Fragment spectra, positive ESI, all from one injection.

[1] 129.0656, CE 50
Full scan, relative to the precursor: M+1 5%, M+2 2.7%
83.060 (100, C4H7N2+ loss of CH2O2), 112.100 (15), 112.112 (6), 129.066 (35, C5H9N2O2+ precursor)
Interpretation: C5H9N2O2+; most likely C5H8N2O2 as [M+H]+. No structure assigned. Estimated probability 0.96. It comes off at 9.2 min.
Candidates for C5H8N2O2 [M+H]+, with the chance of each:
- 3-methyl-4,5-dihydro-1H-pyrazole-5-carboxylic acid, CC1=NNC(C(=O)O)C1, p=10%
- 2-Amino-4-cyanobutanoic acid, N#CCCC(N)C(=O)O, p=6%
- 2-methyl-4,5-dihydro-1H-imidazole-5-carboxylic acid, CC1=NCC(C(=O)O)N1, p=5%
- 1,4,5,6-tetrahydropyridazine-6-carboxylic acid, O=C(O)C1CCC=NN1, p=4%
- something else, p=75%

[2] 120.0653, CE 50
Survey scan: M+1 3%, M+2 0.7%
56.049 (76, C3H6N+ loss of CH2O2 + H2O), 57.033 (7, C3H5O+ loss of CH5NO2), 74.060 (100, C3H8NO+ loss of CH2O2), 84.045 (5, C4H6NO+ loss of 2 H2O), 102.055 (29, C4H8NO2+ loss of H2O), 120.065 (15, C4H10NO3+ precursor)
Interpretation: C4H10NO3+; most likely C4H9NO3 as [M+H]+. No structure assigned. Estimated probability 1.00. It comes off at 9.2 min.
Candidates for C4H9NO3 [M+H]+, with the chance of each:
- threonine, CC(O)C(N)C(=O)O, p=16%
- something else, p=84%

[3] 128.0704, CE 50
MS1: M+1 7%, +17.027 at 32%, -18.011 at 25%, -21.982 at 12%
74.054 (19), 82.065 (71, C5H8N+ loss of CH2O2), 122.153 (20), 128.071 (100, C6H10NO2+ precursor)
Interpretation: Ion formula C6H10NO2+; adduct and structure open. Estimated probability 0.97. It comes off at 9.5 min.
Candidates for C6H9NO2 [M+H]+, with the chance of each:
- 2,3,4,5-tetrahydropyridine-2-carboxylic acid, O=C(O)C1CCCC=N1, p=7%
- 4-Methylene-proline, C=C1CNC(C(=O)O)C1, p=4%
- something else, p=89%

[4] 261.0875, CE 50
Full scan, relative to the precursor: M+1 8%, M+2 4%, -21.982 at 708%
56.049 (1, C3H6N+), 70.065 (1, C4H8N+), 84.081 (3, C5H10N+), 100.076 (2, C5H10NO+), 112.099 (1), 128.095 (1), 131.117 (1, C6H15N2O+), 143.118 (1, C7H15N2O+), 157.133 (11, C8H17N2O+), 174.020 (2, C4H9NNaO3S+ loss of C4H9NO), 261.088 (100, C8H18N2NaO4S+ precursor)
Interpretation: [M+Na]+ of C8H18N2O4S: 4-(2-Hydroxyethyl)-1-piperazineethanesulfonic acid, O=S(=O)(O)CCN1CCN(CCO)CC1. Estimated probability 0.98. It comes off at 9.6 min.
Candidates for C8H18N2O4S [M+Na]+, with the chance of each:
- 4-(2-Hydroxyethyl)-1-piperazineethanesulfonic acid, O=S(=O)(O)CCN1CCN(CCO)CC1, p=98%
- something else, p=2%

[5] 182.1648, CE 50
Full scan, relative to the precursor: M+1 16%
97.076 (42, C5H9N2+ loss of C5H11N), 98.014 (21), 111.092 (37, C6H11N2+ loss of C4H9N), 116.850 (23), 139.037 (20), 139.123 (100, C8H15N2+ loss of C2H5N)
Interpretation: Ion formula C10H20N3+; adduct and structure open. Estimated probability 1.00. It comes off at 9.2 min.

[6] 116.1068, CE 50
42.034 (4, C2H4N+ loss of C4H10O), 61.025 (3), 70.065 (100, C4H8N+ loss of C2H6O), 72.081 (26, C4H10N+ loss of C2H4O), 73.084 (8), 78.050 (4), 98.097 (15, C6H12N+ loss of H2O), 116.107 (10, C6H14NO+ precursor)
Interpretation: Ion formula C6H14NO+; adduct and structure open. Estimated probability 1.00. It comes off at 9.4 min.

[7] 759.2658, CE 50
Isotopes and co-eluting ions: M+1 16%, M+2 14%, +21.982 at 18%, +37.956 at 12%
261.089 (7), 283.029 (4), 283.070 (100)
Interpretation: Not annotated. It comes off at 9.6 min.

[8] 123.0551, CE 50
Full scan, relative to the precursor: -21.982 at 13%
76.094 (18), 78.034 (8, C5H4N+ loss of CH3NO), 80.050 (23, C5H6N+ loss of HNCO), 87.107 (6), 96.044 (8, C5H6NO+ loss of HCN), 123.055 (100, C6H7N2O+ precursor)
Interpretation: C6H7N2O+; most likely C6H6N2O as [M+H]+. No structure assigned. Estimated probability 0.97. It comes off at 9.4 min.
Candidates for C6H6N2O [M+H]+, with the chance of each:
- Nicotinamide, NC(=O)c1cccnc1, p=49%
- Isonicotinamide, NC(=O)c1ccncc1, p=16%
- 4H-pyrrolo[1,2-e][1,2,5]oxadiazine, C1=NOc2cccn2C1, p=5%
- something else, p=30%

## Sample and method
Mass spectrometer: Thermo Orbitrap Exploris 240
Run type: pooled QC
Run details: material: Red blood cells; chromatography: HILIC; Atlantis Premier BEH Z-HILIC (100 x 2.1mm, 1.7um)
Data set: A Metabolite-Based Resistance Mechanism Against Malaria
